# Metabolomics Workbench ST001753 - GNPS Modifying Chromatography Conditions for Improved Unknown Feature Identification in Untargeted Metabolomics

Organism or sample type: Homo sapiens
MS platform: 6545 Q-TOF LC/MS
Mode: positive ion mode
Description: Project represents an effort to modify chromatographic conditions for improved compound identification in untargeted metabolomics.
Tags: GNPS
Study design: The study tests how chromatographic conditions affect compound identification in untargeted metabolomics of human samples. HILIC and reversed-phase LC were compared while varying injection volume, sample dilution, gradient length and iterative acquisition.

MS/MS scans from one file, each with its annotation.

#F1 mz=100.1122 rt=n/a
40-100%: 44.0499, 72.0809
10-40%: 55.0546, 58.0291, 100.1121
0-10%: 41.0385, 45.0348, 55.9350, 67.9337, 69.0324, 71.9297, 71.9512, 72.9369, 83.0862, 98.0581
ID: C6H14N+; most likely C6H13N as [M+H]+. No structure assigned.
Peak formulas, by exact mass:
44.0499 = C2H6N+ (C4H8 lost)
55.0546 = C4H7+ (C2H7N lost)
72.0809 = C4H10N+ (C2H4 lost)
83.0862 = C6H11+ (NH3 lost)
100.1121 = precursor
Chance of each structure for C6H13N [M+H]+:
CC1CCCCN1 13%
Cyclohexylamine, NC1CCCCC1 6%
2,5-dimethylpyrrolidine, CC1CCC(C)N1 3%
none of these 78%

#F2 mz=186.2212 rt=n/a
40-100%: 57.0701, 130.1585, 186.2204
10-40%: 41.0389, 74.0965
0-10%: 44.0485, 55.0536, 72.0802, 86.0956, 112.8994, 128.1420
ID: [M+H]+ of Tributylamine (C12H27N); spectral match. CCCCN(CCCC)CCCC.
Peak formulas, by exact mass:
57.0701 = C4H9+ (*CCCC)
72.0802 = C4H10N+
74.0965 = C4H12N+
86.0956 = C5H12N+
130.1585 = C8H20N+ (*N(CCCC)CCCC)
186.2204 = precursor

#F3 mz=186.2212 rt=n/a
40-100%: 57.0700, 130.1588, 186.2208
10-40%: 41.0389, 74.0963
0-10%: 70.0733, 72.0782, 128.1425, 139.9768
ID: C12H27N, seen as [M+H]+. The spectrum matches Tributylamine, CCCCN(CCCC)CCCC (MSI level 2).
Peak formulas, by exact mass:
57.0700 = C4H9+ (*CCCC)
74.0963 = C4H12N+
128.1425 = C8H18N+ (*N(CCCC)CCCC)
130.1588 = C8H20N+ (*N(CCCC)CCCC)
186.2208 = precursor

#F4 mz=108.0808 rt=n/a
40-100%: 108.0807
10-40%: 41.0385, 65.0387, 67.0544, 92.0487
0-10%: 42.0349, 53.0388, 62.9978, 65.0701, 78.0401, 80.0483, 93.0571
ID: [M+H]+, C7H9N, c1(C)cccc(C)n1, 2,6-Dimethylpyridine [level 2]. Compound class: Pyridines and derivatives.
Peak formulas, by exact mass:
41.0385 = C3H5+ (C4H5N lost)
65.0387 = C5H5+ (C2H5N lost)
67.0544 = C5H7+ (C2H3N lost)
80.0483 = C5H6N+ (C2H4 lost)
92.0487 = C6H6N+ (CH4 lost)
93.0571 = C6H7N+•
108.0807 = precursor

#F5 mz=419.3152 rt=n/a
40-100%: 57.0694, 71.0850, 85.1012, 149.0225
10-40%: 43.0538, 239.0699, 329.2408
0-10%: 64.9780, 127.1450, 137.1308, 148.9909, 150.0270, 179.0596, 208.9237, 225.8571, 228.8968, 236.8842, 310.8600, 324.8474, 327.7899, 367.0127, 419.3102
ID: Bis(3,5,5-trimethylhexyl) phthalate, C26H42O4, [M+H]+, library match (level 2). SMILES CC(CCOC(=O)c1ccccc1C(=O)OCCC(C)CC(C)(C)C)CC(C)(C)C Ambiguous: Maxacalcitol (C=C1C(=CC=C2CCCC3(C)C2CCC3C(C)OCCC(C)(C)O)CC(O)CC1O) fits too.
Peak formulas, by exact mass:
43.0538 = C3H7+
57.0694 = C4H9+
71.0850 = C5H11+
85.1012 = C6H13+
149.0225 = C8H5O3+
419.3102 = precursor

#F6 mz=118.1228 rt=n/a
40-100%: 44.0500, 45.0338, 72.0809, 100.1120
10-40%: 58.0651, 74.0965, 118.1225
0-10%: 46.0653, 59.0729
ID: Level 2: N,N-Diethylethanolamine | C6H15NO | [M+H]+ | CCN(CC)CCO. Compound class: Organonitrogen compounds.
Peak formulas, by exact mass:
44.0500 = C2H6N+ (C4H10O lost)
45.0338 = C2H5O+ (C4H11N lost)
46.0653 = C2H8N+ (C4H8O lost)
58.0651 = C3H8N+ (C3H8O lost)
72.0809 = C4H10N+ (C2H6O lost)
74.0965 = C4H12N+ (C2H4O lost)
100.1120 = C6H14N+ (H2O lost)
118.1225 = precursor

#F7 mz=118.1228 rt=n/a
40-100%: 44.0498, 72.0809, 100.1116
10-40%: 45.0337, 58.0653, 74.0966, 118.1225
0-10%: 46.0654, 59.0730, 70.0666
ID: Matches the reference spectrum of N,N-Diethylethanolamine. Formula C6H15NO, ion [M+H]+, structure CCN(CC)CCO. Compound class: Organic nitrogen compounds / Organonitrogen compounds.
Peak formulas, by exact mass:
44.0498 = C2H6N+ (C4H10O lost)
45.0337 = C2H5O+ (C4H11N lost)
46.0654 = C2H8N+ (C4H8O lost)
58.0653 = C3H8N+ (C3H8O lost)
72.0809 = C4H10N+ (C2H6O lost)
74.0966 = C4H12N+ (C2H4O lost)
100.1116 = C6H14N+ (H2O lost)
118.1225 = precursor

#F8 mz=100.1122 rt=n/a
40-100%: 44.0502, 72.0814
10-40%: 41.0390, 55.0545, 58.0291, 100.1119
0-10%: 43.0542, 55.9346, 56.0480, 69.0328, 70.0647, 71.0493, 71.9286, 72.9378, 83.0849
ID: C6H14N+; most likely C6H13N as [M+H]+. No structure assigned.
Peak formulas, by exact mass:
41.0390 = C3H5+ (C3H9N lost)
44.0502 = C2H6N+ (C4H8 lost)
55.0545 = C4H7+ (C2H7N lost)
70.0647 = C4H8N+ (C2H6 lost)
72.0814 = C4H10N+ (C2H4 lost)
83.0849 = C6H11+ (NH3 lost)
100.1119 = precursor
Chance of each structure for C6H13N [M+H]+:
CC1CCCCN1 13%
Cyclohexylamine, NC1CCCCC1 6%
2,5-dimethylpyrrolidine, CC1CCC(C)N1 3%
none of these 78%

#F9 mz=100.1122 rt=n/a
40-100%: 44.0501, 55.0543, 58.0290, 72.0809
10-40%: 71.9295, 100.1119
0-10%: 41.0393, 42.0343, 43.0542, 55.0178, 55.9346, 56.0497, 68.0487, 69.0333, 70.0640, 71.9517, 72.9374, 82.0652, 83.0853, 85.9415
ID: C6H14N+; most likely C6H13N as [M+H]+. No structure assigned.
Peak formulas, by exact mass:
41.0393 = C3H5+ (C3H9N lost)
43.0542 = C3H7+ (C3H7N lost)
44.0501 = C2H6N+ (C4H8 lost)
55.0543 = C4H7+ (C2H7N lost)
56.0497 = C3H6N+ (C3H8 lost)
70.0640 = C4H8N+ (C2H6 lost)
72.0809 = C4H10N+ (C2H4 lost)
100.1119 = precursor
Chance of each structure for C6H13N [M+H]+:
CC1CCCCN1 13%
Cyclohexylamine, NC1CCCCC1 6%
2,5-dimethylpyrrolidine, CC1CCC(C)N1 3%
none of these 78%

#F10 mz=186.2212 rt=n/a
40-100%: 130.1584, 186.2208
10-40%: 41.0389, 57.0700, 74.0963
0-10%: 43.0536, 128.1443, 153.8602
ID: The ion is C12H28N+. Class: Organonitrogen compounds.
Peak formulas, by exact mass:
41.0389 = C3H5+
57.0700 = C4H9+
74.0963 = C4H12N+
130.1584 = C8H20N+ (C4H8 lost)
186.2208 = precursor

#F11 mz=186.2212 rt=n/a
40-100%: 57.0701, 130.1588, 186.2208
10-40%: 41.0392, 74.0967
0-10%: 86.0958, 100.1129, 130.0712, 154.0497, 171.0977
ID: The ion is C12H28N+. Class: Organonitrogen compounds.
Peak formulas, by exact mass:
41.0392 = C3H5+
57.0701 = C4H9+
74.0967 = C4H12N+
86.0958 = C5H12N+
130.1588 = C8H20N+ (C4H8 lost)
186.2208 = precursor

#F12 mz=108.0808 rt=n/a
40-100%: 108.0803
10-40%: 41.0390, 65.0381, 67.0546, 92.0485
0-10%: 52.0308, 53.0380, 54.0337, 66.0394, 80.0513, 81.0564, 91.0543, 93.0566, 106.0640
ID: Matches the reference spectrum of 2,6-Dimethylpyridine. Formula C7H9N, ion [M+H]+, structure Cc1cccc(C)n1. (Organoheterocyclic compounds > Pyridines and derivatives).
Peak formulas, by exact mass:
41.0390 = C3H5+ (C4H5N lost)
65.0381 = C5H5+ (C2H5N lost)
67.0546 = C5H7+ (C2H3N lost)
92.0485 = C6H6N+ (CH4 lost)
93.0566 = C6H7N+•
108.0803 = precursor

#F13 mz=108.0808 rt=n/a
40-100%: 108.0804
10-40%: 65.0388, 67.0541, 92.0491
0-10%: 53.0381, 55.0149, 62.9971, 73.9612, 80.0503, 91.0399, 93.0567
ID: The ion is C7H10N+. Class: Pyridines and derivatives.
Peak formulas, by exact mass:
65.0388 = C5H5+ (C2H5N lost)
67.0541 = C5H7+ (C2H3N lost)
80.0503 = C5H6N+ (C2H4 lost)
92.0491 = C6H6N+ (CH4 lost)
108.0804 = precursor

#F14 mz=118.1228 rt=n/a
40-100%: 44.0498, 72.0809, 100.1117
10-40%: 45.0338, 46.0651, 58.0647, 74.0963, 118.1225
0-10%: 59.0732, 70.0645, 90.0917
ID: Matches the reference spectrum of N,N-Diethylethanolamine. Formula C6H15NO, ion [M+H]+, structure CCN(CC)CCO. Class: Organonitrogen compounds.
Peak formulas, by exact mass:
44.0498 = C2H6N+ (C4H10O lost)
45.0338 = C2H5O+ (C4H11N lost)
46.0651 = C2H8N+ (C4H8O lost)
58.0647 = C3H8N+ (C3H8O lost)
70.0645 = C4H8N+ (C2H8O lost)
72.0809 = C4H10N+ (C2H6O lost)
74.0963 = C4H12N+ (C2H4O lost)
100.1117 = C6H14N+ (H2O lost)
118.1225 = precursor

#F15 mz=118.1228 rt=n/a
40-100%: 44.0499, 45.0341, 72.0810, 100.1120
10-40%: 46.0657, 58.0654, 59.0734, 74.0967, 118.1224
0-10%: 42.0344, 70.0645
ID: N,N-Diethylethanolamine, C6H15NO, [M+H]+, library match (level 2). SMILES CCN(CC)CCO. Belongs to Organonitrogen compounds.
Peak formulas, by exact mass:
44.0499 = C2H6N+ (C4H10O lost)
45.0341 = C2H5O+ (C4H11N lost)
46.0657 = C2H8N+ (C4H8O lost)
58.0654 = C3H8N+ (C3H8O lost)
70.0645 = C4H8N+ (C2H8O lost)
72.0810 = C4H10N+ (C2H6O lost)
74.0967 = C4H12N+ (C2H4O lost)
100.1120 = C6H14N+ (H2O lost)
118.1224 = precursor

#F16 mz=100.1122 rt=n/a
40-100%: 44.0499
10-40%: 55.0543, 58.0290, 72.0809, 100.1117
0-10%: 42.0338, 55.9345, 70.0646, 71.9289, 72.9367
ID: C6H14N+; most likely C6H13N as [M+H]+. No structure assigned.
Peak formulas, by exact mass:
44.0499 = C2H6N+ (C4H8 lost)
55.0543 = C4H7+ (C2H7N lost)
70.0646 = C4H8N+ (C2H6 lost)
72.0809 = C4H10N+ (C2H4 lost)
100.1117 = precursor
Chance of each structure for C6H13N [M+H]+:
CC1CCCCN1 13%
Cyclohexylamine, NC1CCCCC1 6%
2,5-dimethylpyrrolidine, CC1CCC(C)N1 3%
none of these 78%

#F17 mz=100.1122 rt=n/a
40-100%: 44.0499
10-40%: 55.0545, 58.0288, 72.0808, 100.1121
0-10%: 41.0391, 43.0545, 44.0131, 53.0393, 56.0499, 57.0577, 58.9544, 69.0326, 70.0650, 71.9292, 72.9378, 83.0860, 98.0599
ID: C6H14N+; most likely C6H13N as [M+H]+. No structure assigned.
Peak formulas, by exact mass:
41.0391 = C3H5+ (C3H9N lost)
43.0545 = C3H7+ (C3H7N lost)
44.0499 = C2H6N+ (C4H8 lost)
55.0545 = C4H7+ (C2H7N lost)
56.0499 = C3H6N+ (C3H8 lost)
72.0808 = C4H10N+ (C2H4 lost)
83.0860 = C6H11+ (NH3 lost)
100.1121 = precursor
Chance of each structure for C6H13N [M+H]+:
CC1CCCCN1 13%
Cyclohexylamine, NC1CCCCC1 6%
2,5-dimethylpyrrolidine, CC1CCC(C)N1 3%
none of these 78%

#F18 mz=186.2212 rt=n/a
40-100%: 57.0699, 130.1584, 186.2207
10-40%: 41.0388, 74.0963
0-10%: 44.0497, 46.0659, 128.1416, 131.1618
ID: The ion is C12H28N+. Class: Organonitrogen compounds.
Peak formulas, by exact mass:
41.0388 = C3H5+
46.0659 = C2H8N+
57.0699 = C4H9+
74.0963 = C4H12N+
130.1584 = C8H20N+ (C4H8 lost)
186.2207 = precursor

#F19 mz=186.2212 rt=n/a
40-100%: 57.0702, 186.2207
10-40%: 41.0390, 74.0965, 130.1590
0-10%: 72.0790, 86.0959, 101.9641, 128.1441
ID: The ion is C12H28N+. Class: Organonitrogen compounds.
Peak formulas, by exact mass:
41.0390 = C3H5+
57.0702 = C4H9+
74.0965 = C4H12N+
86.0959 = C5H12N+
130.1590 = C8H20N+ (C4H8 lost)
186.2207 = precursor

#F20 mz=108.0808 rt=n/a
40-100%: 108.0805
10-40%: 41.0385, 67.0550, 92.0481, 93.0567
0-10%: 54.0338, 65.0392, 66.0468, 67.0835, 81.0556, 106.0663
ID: Level 2: 2,6-Dimethylpyridine | C7H9N | [M+H]+ | Cc1cccc(C)n1. Belongs to Organoheterocyclic compounds / Pyridines and derivatives.
Peak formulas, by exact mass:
41.0385 = C3H5+ (C4H5N lost)
65.0392 = C5H5+ (C2H5N lost)
67.0550 = C5H7+ (C2H3N lost)
93.0567 = C6H7N+•
108.0805 = precursor

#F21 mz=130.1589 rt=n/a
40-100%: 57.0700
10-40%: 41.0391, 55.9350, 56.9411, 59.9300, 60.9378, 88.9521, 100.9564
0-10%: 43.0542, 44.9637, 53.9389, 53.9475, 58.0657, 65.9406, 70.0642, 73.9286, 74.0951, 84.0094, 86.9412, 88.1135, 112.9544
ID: The ion is C8H20N+. Class: Organonitrogen compounds.
Peak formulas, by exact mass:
41.0391 = C3H5+ (C5H15N lost)
43.0542 = C3H7+ (C5H13N lost)
57.0700 = C4H9+ (C4H11N lost)

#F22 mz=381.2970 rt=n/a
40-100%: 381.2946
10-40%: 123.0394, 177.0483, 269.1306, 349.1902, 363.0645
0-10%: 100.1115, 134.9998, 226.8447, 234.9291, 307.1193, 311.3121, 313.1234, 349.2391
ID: Unknown.

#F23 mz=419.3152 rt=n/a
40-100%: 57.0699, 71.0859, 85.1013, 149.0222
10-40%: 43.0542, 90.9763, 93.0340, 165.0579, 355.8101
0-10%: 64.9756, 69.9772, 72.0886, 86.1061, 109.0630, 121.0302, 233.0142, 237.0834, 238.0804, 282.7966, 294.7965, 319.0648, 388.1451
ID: C26H43O4+ fits the precursor and fragments; [M+H]+ of C26H42O4. Structure not assigned.
Peak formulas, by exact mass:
43.0542 = C3H7+
57.0699 = C4H9+
71.0859 = C5H11+
85.1013 = C6H13+
93.0340 = C6H5O+
149.0222 = C8H5O3+

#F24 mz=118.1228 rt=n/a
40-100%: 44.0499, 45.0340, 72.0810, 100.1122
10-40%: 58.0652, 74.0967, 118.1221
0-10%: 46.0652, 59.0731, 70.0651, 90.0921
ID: Putatively N,N-Diethylethanolamine (C6H15NO, [M+H]+): N(CC)(CC)CCO. Class: Organic nitrogen compounds / Organonitrogen compounds.
Peak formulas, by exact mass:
44.0499 = C2H6N+ (C4H10O lost)
45.0340 = C2H5O+ (C4H11N lost)
46.0652 = C2H8N+ (C4H8O lost)
58.0652 = C3H8N+ (C3H8O lost)
70.0651 = C4H8N+ (C2H8O lost)
72.0810 = C4H10N+ (C2H6O lost)
74.0967 = C4H12N+ (C2H4O lost)
100.1122 = C6H14N+ (H2O lost)
118.1221 = precursor

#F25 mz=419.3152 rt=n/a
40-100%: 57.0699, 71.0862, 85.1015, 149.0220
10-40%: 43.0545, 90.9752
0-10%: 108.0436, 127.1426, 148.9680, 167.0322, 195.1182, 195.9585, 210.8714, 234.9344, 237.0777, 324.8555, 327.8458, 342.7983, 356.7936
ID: C26H42O4, seen as [M+H]+. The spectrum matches Bis(3,5,5-trimethylhexyl) phthalate, CC(CCOC(=O)c1ccccc1C(=O)OCCC(C)CC(C)(C)C)CC(C)(C)C (MSI level 2). Regioisomers cannot be ruled out by MS2.
Peak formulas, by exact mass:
43.0545 = C3H7+
57.0699 = C4H9+
71.0862 = C5H11+
85.1015 = C6H13+
149.0220 = C8H5O3+
